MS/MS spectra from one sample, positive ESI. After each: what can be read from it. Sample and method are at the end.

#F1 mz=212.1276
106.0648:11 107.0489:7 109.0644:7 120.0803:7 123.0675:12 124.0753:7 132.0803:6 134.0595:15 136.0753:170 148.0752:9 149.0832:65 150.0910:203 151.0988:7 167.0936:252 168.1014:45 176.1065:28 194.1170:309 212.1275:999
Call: Ion C11H18NO3+, likely [M+H]+ of C11H17NO3; structure open. (p = 1.00). RT 0.6 min.
Structure candidates for C11H17NO3 [M+H]+, most likely first: 5-[bis(2-hydroxyethyl)amino]-2-methylphenol, Cc1ccc(N(CCO)CCO)cc1O: 0.17; Cc1ccc(O)c(N(CCO)CCO)c1 (in silico): 0.07; Cc1ccc(N(CCO)CCO)c(O)c1 (in silico): 0.03; other: 0.73
Annotated peaks: 134.0595 C8H8NO+ loss of C3H10O2; 136.0753 C8H10NO+ loss of C3H8O2; 149.0832 C9H11NO+•; 150.0910 C9H12NO+ loss of C2H6O2; 167.0936 C9H13NO2+•; 168.1014 C9H14NO2+ loss of C2H4O; 176.1065 C11H14NO+ loss of 2 H2O; 194.1170 C11H16NO2+ loss of H2O; 212.1275 precursor

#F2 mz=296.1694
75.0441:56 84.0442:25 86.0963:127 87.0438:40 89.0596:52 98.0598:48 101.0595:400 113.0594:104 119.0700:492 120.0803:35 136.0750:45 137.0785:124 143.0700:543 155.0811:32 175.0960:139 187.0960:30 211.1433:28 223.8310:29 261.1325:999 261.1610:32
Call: Ion C12H26NO7+, likely [M+NH4]+ of C12H22O7; structure open. (p = 0.99). RT 2.0 min.
Annotated peaks: 75.0441 C3H7O2+; 87.0438 C4H7O2+; 89.0596 C4H9O2+; 101.0595 C5H9O2+ loss of C7H17NO5; 113.0594 C6H9O2+ loss of C6H17NO5; 119.0700 C5H11O3+ loss of C7H15NO4; 143.0700 C7H11O3+ loss of C5H15NO4; 175.0960 C8H15O4+ loss of C4H11NO3; 261.1325 C12H21O6+ loss of H2O + NH3

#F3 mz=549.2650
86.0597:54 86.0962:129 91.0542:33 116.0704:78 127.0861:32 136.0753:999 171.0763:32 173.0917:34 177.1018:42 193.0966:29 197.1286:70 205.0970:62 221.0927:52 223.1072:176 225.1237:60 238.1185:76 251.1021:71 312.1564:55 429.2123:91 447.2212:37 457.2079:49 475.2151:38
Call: Ion C25H37N6O8+, likely [M+H]+ of C25H36N6O8; structure open. Class: Polypeptides. (p = 0.90). RT 2.0 min.
Annotated peaks: 86.0597 C4H8NO+; 86.0962 C5H12N+; 116.0704 C5H10NO2+; 136.0753 C8H10NO+; 177.1018 C10H13N2O+; 197.1286 C10H17N2O2+; 205.0970 C11H13N2O2+; 223.1072 C11H15N2O3+; 225.1237 C11H17N2O3+; 238.1185 C11H16N3O3+; 429.2123 C22H29N4O5+ loss of C3H8N2O3; 457.2079 C23H29N4O6+ loss of C2H8N2O2

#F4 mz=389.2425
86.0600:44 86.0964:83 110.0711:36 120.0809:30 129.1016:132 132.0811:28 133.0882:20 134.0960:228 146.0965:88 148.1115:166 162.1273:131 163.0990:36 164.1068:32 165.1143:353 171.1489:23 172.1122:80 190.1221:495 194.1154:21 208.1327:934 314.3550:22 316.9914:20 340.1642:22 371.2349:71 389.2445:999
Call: Ion C22H33N2O4+, likely [M+H]+ of C22H32N2O4; structure open. (p = 0.95). RT 2.1 min.
Annotated peaks: 86.0600 C4H8NO+; 86.0964 C5H12N+; 129.1016 C6H13N2O+; 134.0960 C9H12N+; 146.0965 C10H12N+; 148.1115 C10H14N+; 162.1273 C11H16N+; 165.1143 C10H15NO+•; 172.1122 C12H14N+; 190.1221 C12H16NO+ loss of C10H17NO3; 208.1327 C12H18NO2+ loss of C10H15NO2; 389.2445 precursor

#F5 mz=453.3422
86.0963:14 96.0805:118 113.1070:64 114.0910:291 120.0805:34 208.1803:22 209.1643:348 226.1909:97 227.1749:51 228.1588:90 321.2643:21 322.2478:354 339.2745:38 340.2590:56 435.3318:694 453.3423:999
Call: The ion is C24H45N4O4+. Class: Lactams. (p = 0.99). RT 2.2 min.
Annotated peaks: 96.0805 C6H10N+; 113.1070 C6H13N2+; 114.0910 C6H12NO+; 120.0805 C8H10N+; 209.1643 C12H21N2O+; 226.1909 C12H24N3O+; 227.1749 C12H23N2O2+; 228.1588 C12H22NO3+; 322.2478 C18H32N3O2+ loss of C6H13NO2; 339.2745 C18H35N4O2+ loss of C6H10O2; 340.2590 C18H34N3O3+ loss of C6H11NO; 435.3318 C24H43N4O3+ loss of H2O; 453.3423 precursor

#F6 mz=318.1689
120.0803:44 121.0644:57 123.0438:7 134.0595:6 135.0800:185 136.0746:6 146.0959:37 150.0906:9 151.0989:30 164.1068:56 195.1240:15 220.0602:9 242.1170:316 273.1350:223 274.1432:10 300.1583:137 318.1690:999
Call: The ion is C18H24NO4+. (p = 1.00). RT 2.7 min.
Annotated peaks: 120.0803 C8H10N+ loss of C10H14O4; 121.0644 C8H9O+ loss of C10H15NO3; 135.0800 C9H11O+ loss of C9H13NO3; 146.0959 C10H12N+ loss of C8H12O4; 164.1068 C10H14NO+ loss of C8H10O3; 242.1170 C15H16NO2+ loss of C3H8O2; 273.1350 C16H19NO3+•; 300.1583 C18H22NO3+ loss of H2O; 318.1690 precursor

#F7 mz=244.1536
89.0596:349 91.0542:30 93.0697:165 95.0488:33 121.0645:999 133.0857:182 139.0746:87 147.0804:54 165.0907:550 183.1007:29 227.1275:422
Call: The ion is C12H22NO4+. Class: Phenol ethers. (p = 0.99). RT 2.8 min.
Annotated peaks: 89.0596 C4H9O2+ loss of C8H13NO2; 93.0697 C7H9+ loss of C5H13NO4; 121.0645 C8H9O+ loss of C4H13NO3; 133.0857 C6H13O3+ loss of C6H9NO; 139.0746 C8H11O2+ loss of C4H11NO2; 147.0804 C10H11O+ loss of C2H11NO3; 165.0907 C10H13O2+ loss of C2H9NO2; 227.1275 C12H19O4+ loss of NH3

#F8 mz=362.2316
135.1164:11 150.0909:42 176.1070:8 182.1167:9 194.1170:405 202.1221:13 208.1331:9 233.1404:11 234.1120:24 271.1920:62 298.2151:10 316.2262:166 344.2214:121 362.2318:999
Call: Ion C21H32NO4+, likely [M+H]+ of C21H31NO4; structure open. (p = 0.96). RT 2.9 min.
Annotated peaks: 150.0909 C9H12NO+; 194.1170 C11H16NO2+ loss of C10H16O2; 234.1120 C13H16NO3+ loss of C8H16O; 271.1920 C18H25NO+•; 316.2262 C20H30NO2+ loss of CH2O2; 344.2214 C21H30NO3+ loss of H2O; 362.2318 precursor

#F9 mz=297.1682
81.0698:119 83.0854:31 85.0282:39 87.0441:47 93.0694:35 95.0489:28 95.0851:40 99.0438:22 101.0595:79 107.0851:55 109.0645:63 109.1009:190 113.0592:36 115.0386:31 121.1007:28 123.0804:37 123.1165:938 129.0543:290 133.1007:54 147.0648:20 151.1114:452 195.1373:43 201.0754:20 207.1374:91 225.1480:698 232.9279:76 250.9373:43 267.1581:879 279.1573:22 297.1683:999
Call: Best ion formula, uncertain: C16H25O5+. (p = 0.61). RT 3.2 min.
Annotated peaks: 81.0698 C6H9+; 85.0282 C4H5O2+; 87.0441 C4H7O2+; 95.0851 C7H11+; 101.0595 C5H9O2+ loss of C11H16O3; 107.0851 C8H11+ loss of C8H14O5; 109.0645 C7H9O+ loss of C9H16O4; 109.1009 C8H13+ loss of C8H12O5; 123.1165 C9H15+ loss of C7H10O5; 129.0543 C6H9O3+ loss of C10H16O2; 133.1007 C10H13+ loss of C6H12O5; 151.1114 C10H15O+ loss of C6H10O4; 195.1373 C12H19O2+ loss of C4H6O3; 207.1374 C13H19O2+ loss of C3H6O3; 225.1480 C13H21O3+ loss of C3H4O2; 267.1581 C15H23O4+ loss of CH2O; 297.1683 precursor

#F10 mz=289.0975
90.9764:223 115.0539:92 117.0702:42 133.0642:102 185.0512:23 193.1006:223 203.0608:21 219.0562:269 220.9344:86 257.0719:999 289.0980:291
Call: The ion is best explained as C16H18O3P+. RT 3.2 min.
Annotated peaks: 115.0539 C9H7+ loss of C7H11O3P; 117.0702 C9H9+ loss of C7H9O3P; 193.1006 C15H13+ loss of CH5O3P; 289.0980 precursor

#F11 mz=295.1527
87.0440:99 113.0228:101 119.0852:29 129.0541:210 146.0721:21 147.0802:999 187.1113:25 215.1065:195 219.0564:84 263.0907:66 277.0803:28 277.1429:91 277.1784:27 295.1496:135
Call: Ion C16H23O5+, likely [M+H]+ of C16H22O5; structure open. (p = 0.86). RT 3.4 min.
Annotated peaks: 87.0440 C4H7O2+; 113.0228 C5H5O3+ loss of C11H18O2; 129.0541 C6H9O3+ loss of C10H14O2; 147.0802 C10H11O+ loss of C6H12O4; 215.1065 C14H15O2+ loss of C2H8O3; 277.1429 C16H21O4+ loss of H2O

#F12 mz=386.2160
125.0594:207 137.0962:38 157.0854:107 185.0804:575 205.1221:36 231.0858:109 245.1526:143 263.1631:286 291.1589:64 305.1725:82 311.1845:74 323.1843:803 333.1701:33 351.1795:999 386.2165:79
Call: Ion C19H32NO7+, likely [M+NH4]+ of C19H28O7; structure open. (p = 0.99). RT 3.5 min.
Annotated peaks: 125.0594 C7H9O2+; 157.0854 C8H13O3+; 185.0804 C9H13O4+; 231.0858 C10H15O6+ loss of C9H17NO; 245.1526 C16H21O2+ loss of C3H11NO5; 263.1631 C16H23O3+ loss of C3H9NO4; 291.1589 C17H23O4+ loss of C2H9NO3; 305.1725 C18H25O4+ loss of CH7NO3; 311.1845 C17H27O5+ loss of C2H5NO2; 323.1843 C18H27O5+ loss of CH5NO2; 351.1795 C19H27O6+ loss of H2O + NH3; 386.2165 precursor

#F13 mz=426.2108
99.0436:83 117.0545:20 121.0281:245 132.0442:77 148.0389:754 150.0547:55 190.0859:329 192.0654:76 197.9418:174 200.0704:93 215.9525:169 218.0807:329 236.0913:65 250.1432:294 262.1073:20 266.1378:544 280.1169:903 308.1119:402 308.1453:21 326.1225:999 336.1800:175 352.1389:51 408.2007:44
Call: Best ion formula, uncertain: C21H32NO8+. (p = 0.62). RT 3.6 min.
Annotated peaks: 99.0436 C5H7O2+; 121.0281 C7H5O2+; 132.0442 C8H6NO+; 148.0389 C8H6NO2+; 150.0547 C8H8NO2+; 190.0859 C11H12NO2+; 192.0654 C10H10NO3+; 200.0704 C12H10NO2+; 218.0807 C12H12NO3+; 236.0913 C12H14NO4+ loss of C9H18O4; 250.1432 C14H20NO3+ loss of C7H12O5; 266.1378 C14H20NO4+ loss of C7H12O4; 280.1169 C14H18NO5+ loss of C7H14O3; 308.1119 C15H18NO6+ loss of C6H14O2; 326.1225 C15H20NO7+ loss of C6H12O; 336.1800 C18H26NO5+ loss of C3H6O3; 352.1389 C17H22NO7+ loss of C4H10O; 408.2007 C21H30NO7+ loss of H2O

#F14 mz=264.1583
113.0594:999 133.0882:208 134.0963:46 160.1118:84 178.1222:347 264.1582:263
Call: The ion is C15H22NO3+. (p = 0.99). RT 3.7 min.
Annotated peaks: 113.0594 C6H9O2+ loss of C9H13NO; 134.0963 C9H12N+ loss of C6H10O3; 160.1118 C11H14N+ loss of C4H8O3; 178.1222 C11H16NO+ loss of C4H6O2; 264.1582 precursor

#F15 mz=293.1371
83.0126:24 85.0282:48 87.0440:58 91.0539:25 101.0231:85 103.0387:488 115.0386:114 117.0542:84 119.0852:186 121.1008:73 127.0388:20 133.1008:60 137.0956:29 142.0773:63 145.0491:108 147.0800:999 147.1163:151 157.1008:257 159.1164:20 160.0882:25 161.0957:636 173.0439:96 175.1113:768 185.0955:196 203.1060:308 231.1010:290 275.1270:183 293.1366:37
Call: Ion C16H21O5+, likely [M+H]+ of C16H20O5; structure open. (p = 0.84). RT 3.7 min.
Annotated peaks: 85.0282 C4H5O2+; 87.0440 C4H7O2+; 101.0231 C4H5O3+ loss of C12H16O2; 103.0387 C4H7O3+ loss of C12H14O2; 115.0386 C5H7O3+ loss of C11H14O2; 117.0542 C5H9O3+ loss of C11H12O2; 119.0852 C9H11+ loss of C7H10O5; 121.1008 C9H13+ loss of C7H8O5; 133.1008 C10H13+ loss of C6H8O5; 145.0491 C6H9O4+ loss of C10H12O; 147.0800 C10H11O+ loss of C6H10O4; 147.1163 C11H15+ loss of C5H6O5; 157.1008 C12H13+ loss of C4H8O5; 161.0957 C11H13O+ loss of C5H8O4; 173.0439 C7H9O5+ loss of C9H12; 175.1113 C12H15O+ loss of C4H6O4; 185.0955 C13H13O+ loss of C3H8O4; 203.1060 C13H15O2+ loss of C3H6O3; 231.1010 C14H15O3+ loss of C2H6O2; 275.1270 C16H19O4+ loss of H2O; 293.1366 precursor

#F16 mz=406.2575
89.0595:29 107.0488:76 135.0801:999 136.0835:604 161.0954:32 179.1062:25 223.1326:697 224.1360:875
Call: Ion C23H36NO5+, likely [M+NH4]+ of C23H32O5; structure open. Class: Benzene and substituted derivatives. (p = 0.98). RT 3.8 min.
Structure candidates for C23H32O5 [M+NH4]+, most likely first: CCC(O)COc1ccc(C(C)(C)c2ccc(OCC(O)COC)cc2)cc1: 0.10; COCC(O)COc1ccc(C(C)(C)c2ccc(OCC(C)CO)cc2)cc1: 0.06; other: 0.84
Annotated peaks: 107.0488 C7H7O+; 135.0801 C9H11O+; 223.1326 C13H19O3+ loss of C10H17NO2

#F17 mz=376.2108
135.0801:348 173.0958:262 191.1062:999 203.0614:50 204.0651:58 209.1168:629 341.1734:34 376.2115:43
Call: The ion is C21H30NO5+. Class: Benzene and substituted derivatives. (p = 1.00). RT 3.8 min.
Annotated peaks: 135.0801 C9H11O+; 173.0958 C12H13O+; 191.1062 C12H15O2+ loss of C9H15NO3; 204.0651 C11H10NO3+ loss of C10H20O2; 209.1168 C12H17O3+ loss of C9H13NO2; 376.2115 precursor

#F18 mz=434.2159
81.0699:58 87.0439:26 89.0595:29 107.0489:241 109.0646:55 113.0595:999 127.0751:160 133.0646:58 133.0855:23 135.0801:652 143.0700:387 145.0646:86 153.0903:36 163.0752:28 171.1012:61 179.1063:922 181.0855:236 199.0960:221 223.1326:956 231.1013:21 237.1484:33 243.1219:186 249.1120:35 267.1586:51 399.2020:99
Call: The ion is C23H32NO7+. (p = 0.90). RT 3.8 min.
Annotated peaks: 81.0699 C6H9+; 107.0489 C7H7O+; 109.0646 C7H9O+; 113.0595 C6H9O2+; 127.0751 C7H11O2+; 133.0646 C9H9O+; 135.0801 C9H11O+; 143.0700 C7H11O3+; 145.0646 C10H9O+; 171.1012 C9H15O3+; 179.1063 C11H15O2+; 181.0855 C10H13O3+; 199.0960 C10H15O4+; 223.1326 C13H19O3+; 243.1219 C12H19O5+ loss of C11H13NO2; 267.1586 C15H23O4+ loss of C8H9NO3

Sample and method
Species: Homo sapiens
Instrument: Q Exactive
Study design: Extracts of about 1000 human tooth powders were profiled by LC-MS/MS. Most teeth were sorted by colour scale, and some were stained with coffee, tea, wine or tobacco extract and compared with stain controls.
Clinical group: no disease reported
Extract: methanol-water (1:1)
Method: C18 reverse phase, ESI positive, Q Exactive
Material: tooth powder
Dataset: phase2 1000 teeth
